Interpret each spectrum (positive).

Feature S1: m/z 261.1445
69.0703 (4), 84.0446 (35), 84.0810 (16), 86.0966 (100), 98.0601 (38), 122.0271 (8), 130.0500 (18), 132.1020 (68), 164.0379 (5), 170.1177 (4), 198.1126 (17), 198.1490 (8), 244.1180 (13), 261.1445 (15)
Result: C11H20N2O5, [M+H]+: gamma-Glutamylleucine or an isomer (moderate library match). CC(C)CC(N=C(O)CCC(N)C(=O)O)C(=O)O. Class: Organic acids and derivatives > Carboxylic acids and derivatives. Retention 1.0 min.
Fragment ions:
  84.0446 = C4H6NO+
  86.0966 = C5H12N+
  130.0500 = C5H8NO3+
  132.1020 = C6H14NO2+
  170.1177 = C9H16NO2+ (C2H5NO3 lost)
  198.1126 = C10H16NO3+ (CH5NO2 lost)
  244.1180 = C11H18NO5+ (NH3 lost)
  261.1445 = C11H21N2O5+ (precursor)

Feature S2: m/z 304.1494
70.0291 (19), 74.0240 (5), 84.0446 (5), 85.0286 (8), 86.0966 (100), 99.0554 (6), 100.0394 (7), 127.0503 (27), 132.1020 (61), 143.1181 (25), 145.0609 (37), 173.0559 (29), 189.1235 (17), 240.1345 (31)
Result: C12H22N3O6+; most likely C12H21N3O6 as [M+H]+. No structure assigned. Likely class: Polypeptides. Estimated probability 0.99. Retention 1.0 min.
Candidates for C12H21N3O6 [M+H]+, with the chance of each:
  Asp-Gly-Leu, CC(C)CC(NC(=O)CNC(=O)C(N)CC(=O)O)C(=O)O 0.16
  Asp-Gly-Ile, CCC(C)C(NC(=O)CNC(=O)C(N)CC(=O)O)C(=O)O 0.09
  other 0.75
Fragment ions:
  70.0291 = C3H4NO+
  74.0240 = C2H4NO2+
  84.0446 = C4H6NO+
  85.0286 = C4H5O2+
  86.0966 = C5H12N+
  99.0554 = C4H7N2O+
  100.0394 = C4H6NO2+
  127.0503 = C5H7N2O2+
  132.1020 = C6H14NO2+
  143.1181 = C7H15N2O+
  145.0609 = C5H9N2O3+
  173.0559 = C6H9N2O4+
  189.1235 = C8H17N2O3+
  240.1345 = C11H18N3O3+ (CH2O2 + H2O lost)

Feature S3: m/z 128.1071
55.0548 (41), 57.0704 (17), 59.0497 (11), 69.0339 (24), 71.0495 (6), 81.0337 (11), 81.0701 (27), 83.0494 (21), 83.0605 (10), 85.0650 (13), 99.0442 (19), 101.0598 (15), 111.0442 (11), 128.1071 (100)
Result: Composition C7H14NO+; not identified further. Estimated probability 0.99. Retention 1.0 min.
Fragment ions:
  55.0548 = C4H7+ (C3H7NO lost)
  57.0704 = C4H9+ (C3H5NO lost)
  59.0497 = C3H7O+ (C4H7N lost)
  69.0339 = C4H5O+ (C3H9N lost)
  71.0495 = C4H7O+ (C3H7N lost)
  81.0701 = C6H9+ (CH5NO lost)
  83.0494 = C5H7O+ (C2H7N lost)
  85.0650 = C5H9O+ (C2H5N lost)
  128.1071 = C7H14NO+ (precursor)

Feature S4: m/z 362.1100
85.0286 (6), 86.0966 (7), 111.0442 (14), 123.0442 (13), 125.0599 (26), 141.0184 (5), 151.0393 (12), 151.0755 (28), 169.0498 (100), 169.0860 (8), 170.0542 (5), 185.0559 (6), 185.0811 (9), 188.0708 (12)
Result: C14H20NO10+; most likely C14H16O10 as [M+NH4]+. No structure assigned. Estimated probability 0.97. Retention 1.0 min.
Fragment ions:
  85.0286 = C4H5O2+
  111.0442 = C6H7O2+
  123.0442 = C7H7O2+
  125.0599 = C7H9O2+
  141.0184 = C6H5O4+
  151.0393 = C8H7O3+
  151.0755 = C9H11O2+
  169.0498 = C8H9O4+
  169.0860 = C9H13O3+
  185.0811 = C9H13O4+
  188.0708 = C11H10NO2+

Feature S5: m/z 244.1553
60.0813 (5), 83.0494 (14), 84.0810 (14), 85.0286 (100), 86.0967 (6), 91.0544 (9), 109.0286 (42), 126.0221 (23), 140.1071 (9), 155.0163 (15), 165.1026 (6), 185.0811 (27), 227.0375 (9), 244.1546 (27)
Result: acylcarnitine; CAR 5:1; C12H21NO4; [M+H]+. Retention 1.0 min.
Fragment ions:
  60.0813 = C3H10N+
  83.0494 = C5H7O+
  84.0810 = C5H10N+
  85.0286 = C4H5O2+
  86.0967 = C5H12N+
  91.0544 = C7H7+
  109.0286 = C6H5O2+
  140.1071 = C8H14NO+
  185.0811 = C9H13O4+ (C3H9N lost)
  244.1546 = C12H22NO4+ (precursor)

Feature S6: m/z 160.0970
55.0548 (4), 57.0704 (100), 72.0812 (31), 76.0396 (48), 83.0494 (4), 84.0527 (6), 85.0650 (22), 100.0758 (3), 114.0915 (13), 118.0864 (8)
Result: C7H14NO3+; most likely C7H13NO3 as [M+H]+. No structure assigned. Likely class: Carboxylic acids and derivatives. Estimated probability 0.99. Retention 1.0 min.
Candidates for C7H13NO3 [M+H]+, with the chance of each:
  Gly-C5:0, CCCCC(=O)NCC(=O)O 0.18
  Isovalerylglycine, CC(C)CC(=O)NCC(=O)O 0.08
  other 0.74
Fragment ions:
  57.0704 = C4H9+
  72.0812 = C4H10N+ (C3H4O3 lost)
  76.0396 = C2H6NO2+ (C5H8O lost)
  83.0494 = C5H7O+ (C2H7NO2 lost)
  85.0650 = C5H9O+ (C2H5NO2 lost)
  114.0915 = C6H12NO+ (CH2O2 lost)
  118.0864 = C5H12NO2+ (C2H2O lost)

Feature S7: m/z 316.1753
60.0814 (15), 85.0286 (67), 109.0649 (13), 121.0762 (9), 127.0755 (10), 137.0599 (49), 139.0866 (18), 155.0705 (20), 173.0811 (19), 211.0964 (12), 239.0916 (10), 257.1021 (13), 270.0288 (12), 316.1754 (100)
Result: [M+H]+ of CAR 8:2;O2, C15H25NO6 (rule-based lipid annotation). Retention 1.0 min.
Fragment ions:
  60.0814 = C3H10N+
  85.0286 = C4H5O2+
  109.0649 = C7H9O+
  127.0755 = C7H11O2+
  137.0599 = C8H9O2+
  155.0705 = C8H11O3+
  173.0811 = C8H13O4+
  211.0964 = C11H15O4+
  239.0916 = C12H15O5+ (C3H11NO lost)
  257.1021 = C12H17O6+ (C3H9N lost)
  316.1754 = C15H26NO6+ (precursor)

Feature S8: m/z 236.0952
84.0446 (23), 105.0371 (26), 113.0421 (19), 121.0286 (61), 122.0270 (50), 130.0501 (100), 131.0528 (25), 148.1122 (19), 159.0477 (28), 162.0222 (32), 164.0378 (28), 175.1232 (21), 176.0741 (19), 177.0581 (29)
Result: C9H18NO4S+; most likely C9H17NO4S as [M+H]+. No structure assigned. Likely class: Carboxylic acids and derivatives. Estimated probability 0.97. Retention 1.0 min.
Fragment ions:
  84.0446 = C4H6NO+
  105.0371 = C4H9OS+
  113.0421 = C6H9S+
  121.0286 = C7H5O2+
  122.0270 = C3H8NO2S+
  130.0501 = C5H8NO3+
  159.0477 = C7H11O2S+ (C2H7NO2 lost)
  162.0222 = C5H8NO3S+ (C4H10O lost)
  164.0378 = C5H10NO3S+ (C4H8O lost)
  176.0741 = C7H14NO2S+ (C2H4O2 lost)
  177.0581 = C7H13O3S+ (C2H5NO lost)

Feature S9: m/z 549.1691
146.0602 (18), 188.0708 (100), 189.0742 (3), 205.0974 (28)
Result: Unassigned. Retention 1.1 min.

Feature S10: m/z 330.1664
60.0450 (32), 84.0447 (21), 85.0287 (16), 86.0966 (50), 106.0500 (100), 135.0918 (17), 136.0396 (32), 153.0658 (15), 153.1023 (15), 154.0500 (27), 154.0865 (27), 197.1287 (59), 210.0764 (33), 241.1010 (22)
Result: Composition C14H24N3O6+; not identified further. Estimated probability 0.97. Retention 1.1 min.
Fragment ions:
  60.0450 = C2H6NO+
  84.0447 = C4H6NO+
  85.0287 = C4H5O2+
  86.0966 = C5H12N+
  106.0500 = C3H8NO3+
  135.0918 = C8H11N2+
  136.0396 = C7H6NO2+
  153.0658 = C7H9N2O2+
  153.1023 = C8H13N2O+
  154.0500 = C7H8NO3+
  154.0865 = C8H12NO2+
  197.1287 = C10H17N2O2+
  210.0764 = C10H12NO4+

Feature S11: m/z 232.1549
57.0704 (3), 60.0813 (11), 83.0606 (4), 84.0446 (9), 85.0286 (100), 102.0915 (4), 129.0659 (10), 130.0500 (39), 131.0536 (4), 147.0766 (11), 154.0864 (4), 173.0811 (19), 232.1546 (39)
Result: Lipid: CAR 4:0 (C11H21NO4, [M+H]+). Retention 1.1 min.
Fragment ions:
  60.0813 = C3H10N+
  84.0446 = C4H6NO+
  85.0286 = C4H5O2+
  102.0915 = C5H12NO+
  130.0500 = C5H8NO3+
  154.0864 = C8H12NO2+ (C3H10O2 lost)
  173.0811 = C8H13O4+ (C3H9N lost)
  232.1546 = C11H22NO4+ (precursor)

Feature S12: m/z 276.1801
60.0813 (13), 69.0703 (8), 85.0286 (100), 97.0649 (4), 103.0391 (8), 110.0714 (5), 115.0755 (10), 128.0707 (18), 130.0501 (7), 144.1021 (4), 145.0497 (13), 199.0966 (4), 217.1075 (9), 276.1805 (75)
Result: Fragments are those of a acylcarnitine. Mass fits CAR 6:0;O, C13H25NO5, as [M+H]+. The places of the oxygens and of any double bond are not determined. Retention 1.1 min.
Fragment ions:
  60.0813 = C3H10N+
  69.0703 = C5H9+
  85.0286 = C4H5O2+
  97.0649 = C6H9O+
  103.0391 = C4H7O3+
  115.0755 = C6H11O2+
  128.0707 = C6H10NO2+
  130.0501 = C5H8NO3+
  145.0497 = C6H9O4+
  217.1075 = C10H17O5+ (C3H9N lost)
  276.1805 = C13H26NO5+ (precursor)

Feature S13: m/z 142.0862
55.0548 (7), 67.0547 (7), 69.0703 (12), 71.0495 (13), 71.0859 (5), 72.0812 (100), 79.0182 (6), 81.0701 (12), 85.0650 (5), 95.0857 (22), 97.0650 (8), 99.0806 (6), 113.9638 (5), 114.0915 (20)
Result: Composition C7H12NO2+; not identified further. May be an in-source fragment. Estimated probability 1.00. Retention 1.1 min.
Fragment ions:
  55.0548 = C4H7+ (C3H5NO2 lost)
  67.0547 = C5H7+ (C2H5NO2 lost)
  69.0703 = C5H9+ (C2H3NO2 lost)
  71.0495 = C4H7O+ (C3H5NO lost)
  71.0859 = C5H11+ (C2HNO2 lost)
  72.0812 = C4H10N+ (C3H2O2 lost)
  79.0182 = C5H3O+ (C2H9NO lost)
  81.0701 = C6H9+ (CH3NO2 lost)
  85.0650 = C5H9O+ (C2H3NO lost)
  97.0650 = C6H9O+ (CH3NO lost)
  99.0806 = C6H11O+ (HNCO lost)
  114.0915 = C6H12NO+ (CO lost)

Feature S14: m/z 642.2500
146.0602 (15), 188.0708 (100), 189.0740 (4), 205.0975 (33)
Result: No confident match or formula. Retention 1.1 min.

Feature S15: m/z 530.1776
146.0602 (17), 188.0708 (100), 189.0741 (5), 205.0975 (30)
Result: No confident match or formula. Retention 1.1 min.

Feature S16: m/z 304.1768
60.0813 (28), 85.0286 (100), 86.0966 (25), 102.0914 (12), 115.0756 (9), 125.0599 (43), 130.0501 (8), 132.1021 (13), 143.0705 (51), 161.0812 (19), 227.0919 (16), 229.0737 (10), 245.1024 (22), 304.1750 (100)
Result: Lipid: CAR 7:1;O2 (C14H25NO6, [M+H]+). Only the carbons, unsaturation and extra oxygens of the chain are known. Retention 1.1 min.
Fragment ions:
  60.0813 = C3H10N+
  85.0286 = C4H5O2+
  86.0966 = C5H12N+
  102.0914 = C5H12NO+
  115.0756 = C6H11O2+
  125.0599 = C7H9O2+
  130.0501 = C5H8NO3+
  132.1021 = C6H14NO2+
  143.0705 = C7H11O3+
  161.0812 = C7H13O4+
  227.0919 = C11H15O5+ (C3H11NO lost)
  245.1024 = C11H17O6+ (C3H9N lost)
  304.1750 = C14H26NO6+ (precursor)

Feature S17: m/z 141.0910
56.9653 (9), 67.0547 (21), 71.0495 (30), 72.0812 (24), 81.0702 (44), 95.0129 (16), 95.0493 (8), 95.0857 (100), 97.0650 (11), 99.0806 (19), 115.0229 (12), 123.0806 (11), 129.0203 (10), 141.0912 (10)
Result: Composition C8H13O2+; not identified further. Estimated probability 1.00. Retention 1.1 min.
Fragment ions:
  67.0547 = C5H7+ (C3H6O2 lost)
  71.0495 = C4H7O+ (C4H6O lost)
  81.0702 = C6H9+ (C2H4O2 lost)
  95.0493 = C6H7O+ (C2H6O lost)
  95.0857 = C7H11+ (CH2O2 lost)
  97.0650 = C6H9O+ (C2H4O lost)
  99.0806 = C6H11O+ (C2H2O lost)
  123.0806 = C8H11O+ (H2O lost)
  141.0912 = C8H13O2+ (precursor)

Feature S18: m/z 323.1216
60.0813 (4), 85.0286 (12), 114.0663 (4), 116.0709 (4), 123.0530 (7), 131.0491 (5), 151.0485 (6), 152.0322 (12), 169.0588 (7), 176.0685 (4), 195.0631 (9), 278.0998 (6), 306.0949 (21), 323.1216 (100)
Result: C13H20N2NaO6+; most likely C13H20N2O6 as [M+Na]+. No structure assigned. Likely class: Carboxylic acids and derivatives. Estimated probability 0.95. Retention 1.2 min.
Fragment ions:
  60.0813 = C3H10N+
  85.0286 = C4H5O2+
  116.0709 = C5H10NO2+
  123.0530 = C4H8N2NaO+
  131.0491 = C9H7O+
  151.0485 = C5H8N2NaO2+
  152.0322 = C5H7NNaO3+
  169.0588 = C5H10N2NaO3+
  176.0685 = C8H11NNaO2+
  195.0631 = C8H12NaO4+
  278.0998 = C12H17NNaO5+ (CH3NO lost)
  306.0949 = C13H17NNaO6+ (NH3 lost)
  323.1216 = C13H20N2NaO6+ (precursor)

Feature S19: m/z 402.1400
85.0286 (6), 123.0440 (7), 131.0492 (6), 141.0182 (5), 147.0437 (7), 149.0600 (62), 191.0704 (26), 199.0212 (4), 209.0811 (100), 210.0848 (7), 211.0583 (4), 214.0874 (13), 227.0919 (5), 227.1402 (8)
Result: C17H24NO10+; most likely C17H20O10 as [M+NH4]+. No structure assigned. Estimated probability 0.96. Retention 1.2 min.
Fragment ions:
  85.0286 = C4H5O2+
  123.0440 = C7H7O2+
  131.0492 = C9H7O+
  141.0182 = C6H5O4+
  147.0437 = C9H7O2+
  149.0600 = C9H9O2+
  191.0704 = C11H11O3+
  209.0811 = C11H13O4+
  214.0874 = C13H12NO2+
  227.0919 = C11H15O5+

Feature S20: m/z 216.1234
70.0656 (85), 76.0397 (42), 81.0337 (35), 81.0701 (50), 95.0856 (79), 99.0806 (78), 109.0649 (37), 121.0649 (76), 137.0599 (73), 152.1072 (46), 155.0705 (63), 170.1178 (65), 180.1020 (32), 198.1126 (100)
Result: C10H18NO4+; most likely C10H17NO4 as [M+H]+. No structure assigned. Likely class: Carboxylic acids and derivatives. Estimated probability 0.93. Retention 1.2 min.
Fragment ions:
  70.0656 = C4H8N+
  76.0397 = C2H6NO2+
  81.0337 = C5H5O+
  81.0701 = C6H9+
  95.0856 = C7H11+
  99.0806 = C6H11O+
  109.0649 = C7H9O+
  121.0649 = C8H9O+ (C2H9NO3 lost)
  137.0599 = C8H9O2+ (C2H9NO2 lost)
  152.1072 = C9H14NO+ (CH2O2 + H2O lost)
  155.0705 = C8H11O3+ (C2H7NO lost)
  170.1178 = C9H16NO2+ (CH2O2 lost)
  180.1020 = C10H14NO2+ (2 H2O lost)
  198.1126 = C10H16NO3+ (H2O lost)

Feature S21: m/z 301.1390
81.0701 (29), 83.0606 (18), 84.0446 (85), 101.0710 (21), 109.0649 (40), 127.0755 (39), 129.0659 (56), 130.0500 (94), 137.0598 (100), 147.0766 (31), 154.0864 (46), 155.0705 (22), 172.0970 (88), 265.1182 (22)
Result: C13H21N2O6+; most likely C13H20N2O6 as [M+H]+. No structure assigned. Likely class: Carboxylic acids and derivatives. Estimated probability 0.93. Retention 1.2 min.
Fragment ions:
  81.0701 = C6H9+
  83.0606 = C4H7N2+
  84.0446 = C4H6NO+
  101.0710 = C4H9N2O+
  109.0649 = C7H9O+
  127.0755 = C7H11O2+
  129.0659 = C5H9N2O2+
  130.0500 = C5H8NO3+
  137.0598 = C8H9O2+
  147.0766 = C5H11N2O3+
  154.0864 = C8H12NO2+
  155.0705 = C8H11O3+
  172.0970 = C8H14NO3+
  265.1182 = C13H17N2O4+ (2 H2O lost)

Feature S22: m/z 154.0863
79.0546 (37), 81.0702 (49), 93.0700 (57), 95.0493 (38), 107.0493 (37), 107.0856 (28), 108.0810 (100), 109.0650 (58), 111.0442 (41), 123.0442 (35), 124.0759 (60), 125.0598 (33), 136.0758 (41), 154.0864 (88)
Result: Tentative composition C8H12NO2+. Estimated probability 0.89. Retention 1.2 min.
Fragment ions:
  79.0546 = C6H7+ (C2H5NO2 lost)
  81.0702 = C6H9+ (C2H3NO2 lost)
  93.0700 = C7H9+ (CH3NO2 lost)
  95.0493 = C6H7O+ (C2H5NO lost)
  107.0493 = C7H7O+ (CH5NO lost)
  108.0810 = C7H10N+ (CH2O2 lost)
  109.0650 = C7H9O+ (CH3NO lost)
  111.0442 = C6H7O2+ (C2H5N lost)
  123.0442 = C7H7O2+ (CH5N lost)
  124.0759 = C7H10NO+ (CH2O lost)
  125.0598 = C7H9O2+ (CH3N lost)
  136.0758 = C8H10NO+ (H2O lost)
  154.0864 = C8H12NO2+ (precursor)

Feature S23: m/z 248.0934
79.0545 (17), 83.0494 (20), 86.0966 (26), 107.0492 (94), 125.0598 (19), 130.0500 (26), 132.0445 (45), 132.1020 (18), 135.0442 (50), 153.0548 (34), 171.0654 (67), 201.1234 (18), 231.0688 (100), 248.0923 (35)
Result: Composition C10H18NO4S+; not identified further. Estimated probability 0.97. Retention 1.2 min.
Fragment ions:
  79.0545 = C6H7+
  83.0494 = C5H7O+
  107.0492 = C7H7O+
  125.0598 = C7H9O2+
  135.0442 = C8H7O2+
  153.0548 = C8H9O3+ (C2H9NOS lost)
  171.0654 = C8H11O4+ (C2H7NS lost)
  231.0688 = C10H15O4S+ (NH3 lost)

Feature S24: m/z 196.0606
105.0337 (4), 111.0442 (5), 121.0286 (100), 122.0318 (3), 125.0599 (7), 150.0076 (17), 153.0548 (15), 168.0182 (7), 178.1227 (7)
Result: Composition C9H10NO4+; not identified further. Estimated probability 1.00. Retention 1.2 min.
Fragment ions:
  105.0337 = C7H5O+ (C2H5NO3 lost)
  111.0442 = C6H7O2+ (C3H3NO2 lost)
  121.0286 = C7H5O2+ (C2H5NO2 lost)
  125.0599 = C7H9O2+ (C2HNO2 lost)
  153.0548 = C8H9O3+ (HNCO lost)

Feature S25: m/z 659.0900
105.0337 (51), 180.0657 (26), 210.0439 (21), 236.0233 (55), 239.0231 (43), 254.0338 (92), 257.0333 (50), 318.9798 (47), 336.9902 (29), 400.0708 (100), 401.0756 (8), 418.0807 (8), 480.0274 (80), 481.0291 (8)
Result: No annotation. Retention 1.3 min.

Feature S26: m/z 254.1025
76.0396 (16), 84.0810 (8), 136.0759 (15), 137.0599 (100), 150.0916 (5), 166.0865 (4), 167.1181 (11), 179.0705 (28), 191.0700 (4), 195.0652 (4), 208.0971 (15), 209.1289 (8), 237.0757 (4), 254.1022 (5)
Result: C12H16NO5+; most likely C12H15NO5 as [M+H]+. No structure assigned. Likely class: Carboxylic acids and derivatives. Estimated probability 0.96. Retention 1.3 min.
Fragment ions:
  76.0396 = C2H6NO2+
  84.0810 = C5H10N+
  136.0759 = C8H10NO+
  137.0599 = C8H9O2+
  150.0916 = C9H12NO+
  166.0865 = C9H12NO2+ (C3H4O3 lost)
  179.0705 = C10H11O3+ (C2H5NO2 lost)
  195.0652 = C10H11O4+ (C2H5NO lost)
  208.0971 = C11H14NO3+ (CH2O2 lost)
  237.0757 = C12H13O5+ (NH3 lost)
  254.1022 = C12H16NO5+ (precursor)

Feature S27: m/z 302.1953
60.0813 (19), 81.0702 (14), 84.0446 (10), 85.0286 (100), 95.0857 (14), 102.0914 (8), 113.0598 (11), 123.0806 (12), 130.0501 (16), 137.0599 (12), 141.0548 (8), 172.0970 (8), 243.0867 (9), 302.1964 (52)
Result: Level 3: CAR 8:1;O | C15H27NO5 | [M+H]+. Only the carbons, unsaturation and extra oxygens of the chain are known. Retention 1.3 min.
Fragment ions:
  60.0813 = C3H10N+
  81.0702 = C6H9+
  84.0446 = C4H6NO+
  85.0286 = C4H5O2+
  95.0857 = C7H11+
  102.0914 = C5H12NO+
  113.0598 = C6H9O2+
  123.0806 = C8H11O+
  130.0501 = C5H8NO3+
  137.0599 = C8H9O2+
  141.0548 = C7H9O3+
  172.0970 = C8H14NO3+
  302.1964 = C15H28NO5+ (precursor)

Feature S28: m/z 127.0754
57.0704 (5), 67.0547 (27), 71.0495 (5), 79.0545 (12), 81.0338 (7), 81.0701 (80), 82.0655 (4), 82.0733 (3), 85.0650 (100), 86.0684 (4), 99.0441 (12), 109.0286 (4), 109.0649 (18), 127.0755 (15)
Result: Composition C7H11O2+; not identified further. Estimated probability 1.00. Retention 1.3 min.
Fragment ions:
  57.0704 = C4H9+ (C3H2O2 lost)
  67.0547 = C5H7+ (C2H4O2 lost)
  71.0495 = C4H7O+ (C3H4O lost)
  79.0545 = C6H7+ (CH4O2 lost)
  81.0338 = C5H5O+ (C2H6O lost)
  81.0701 = C6H9+ (CH2O2 lost)
  85.0650 = C5H9O+ (C2H2O lost)
  99.0441 = C5H7O2+ (C2H4 lost)
  109.0649 = C7H9O+ (H2O lost)
  127.0755 = C7H11O2+ (precursor)

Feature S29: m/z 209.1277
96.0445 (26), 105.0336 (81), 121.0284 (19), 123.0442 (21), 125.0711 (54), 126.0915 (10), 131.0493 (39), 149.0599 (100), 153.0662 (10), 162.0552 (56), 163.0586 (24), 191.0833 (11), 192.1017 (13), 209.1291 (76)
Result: Composition C11H17N2O2+; not identified further. Estimated probability 0.91. Retention 1.4 min.
Fragment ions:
  96.0445 = C5H6NO+
  105.0336 = C7H5O+
  121.0284 = C7H5O2+ (C4H12N2 lost)
  123.0442 = C7H7O2+ (C4H10N2 lost)
  125.0711 = C6H9N2O+ (C5H8O lost)
  126.0915 = C7H12NO+ (C4H5NO lost)
  131.0493 = C9H7O+ (C2H10N2O lost)
  149.0599 = C9H9O2+ (C2H8N2 lost)
  153.0662 = C7H9N2O2+ (C4H8 lost)
  192.1017 = C11H14NO2+ (NH3 lost)
  209.1291 = C11H17N2O2+ (precursor)

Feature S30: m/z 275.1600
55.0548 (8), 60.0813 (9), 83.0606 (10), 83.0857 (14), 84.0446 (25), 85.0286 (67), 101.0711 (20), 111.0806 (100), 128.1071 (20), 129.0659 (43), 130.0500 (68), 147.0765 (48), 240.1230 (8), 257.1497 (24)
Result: C12H23N2O5+; most likely C12H22N2O5 as [M+H]+. No structure assigned. Likely class: Carboxylic acids and derivatives. Estimated probability 0.96. Retention 1.4 min.
Candidates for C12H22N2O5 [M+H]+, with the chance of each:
  N(2)-(3-hydroxy-3-methylhexanoyl)-glutamine, CCCC(C)(O)CC(=O)NC(CCC(N)=O)C(=O)O 0.30
  5-amino-2-(3-hydroxyheptanoylamino)-5-oxopentanoic acid, CCCCC(O)CC(=O)NC(CCC(N)=O)C(=O)O (in silico) 0.03
  other 0.67
Fragment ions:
  55.0548 = C4H7+
  60.0813 = C3H10N+
  83.0606 = C4H7N2+
  83.0857 = C6H11+
  84.0446 = C4H6NO+
  85.0286 = C4H5O2+
  101.0711 = C4H9N2O+
  111.0806 = C7H11O+
  128.1071 = C7H14NO+
  129.0659 = C5H9N2O2+
  130.0500 = C5H8NO3+
  147.0765 = C5H11N2O3+
  240.1230 = C12H18NO4+ (H2O + NH3 lost)
  257.1497 = C12H21N2O4+ (H2O lost)

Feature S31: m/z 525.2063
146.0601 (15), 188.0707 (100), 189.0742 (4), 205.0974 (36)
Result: Unknown. Retention 1.4 min.

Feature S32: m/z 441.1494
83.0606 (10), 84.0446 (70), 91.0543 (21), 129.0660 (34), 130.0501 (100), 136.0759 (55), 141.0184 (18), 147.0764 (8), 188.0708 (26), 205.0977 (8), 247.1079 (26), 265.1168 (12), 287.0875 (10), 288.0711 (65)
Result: C19H25N2O10+; most likely C19H24N2O10 as [M+H]+. No structure assigned. Likely class: Carboxylic acids and derivatives. Estimated probability 0.98. Retention 1.4 min.
Candidates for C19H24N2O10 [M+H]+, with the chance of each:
  NC(=O)CCC(NC(=O)Cc1ccccc1)C(=O)OC1OC(C(=O)O)C(O)C(O)C1O (in silico) 0.13
  other 0.87
Fragment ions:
  83.0606 = C4H7N2+
  84.0446 = C4H6NO+
  91.0543 = C7H7+
  129.0660 = C5H9N2O2+
  130.0501 = C5H8NO3+
  136.0759 = C8H10NO+
  141.0184 = C6H5O4+
  147.0764 = C5H11N2O3+
  188.0708 = C11H10NO2+
  205.0977 = C11H13N2O2+
  247.1079 = C13H15N2O3+
  287.0875 = C11H15N2O7+
  288.0711 = C11H14NO8+

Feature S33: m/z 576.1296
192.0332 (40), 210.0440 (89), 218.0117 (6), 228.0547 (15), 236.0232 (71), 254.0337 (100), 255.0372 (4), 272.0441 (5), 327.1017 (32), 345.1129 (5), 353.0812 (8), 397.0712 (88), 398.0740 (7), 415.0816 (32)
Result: Unassigned. Retention 1.4 min.

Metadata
Organism: Homo sapiens
MS platform: Q Exactive
Sample: material: urine; clinical group: healthy; extract: methanol; method: C18 positive ESI, Q Exactive
Title: Amerindians UrbanizationGradient
MassIVE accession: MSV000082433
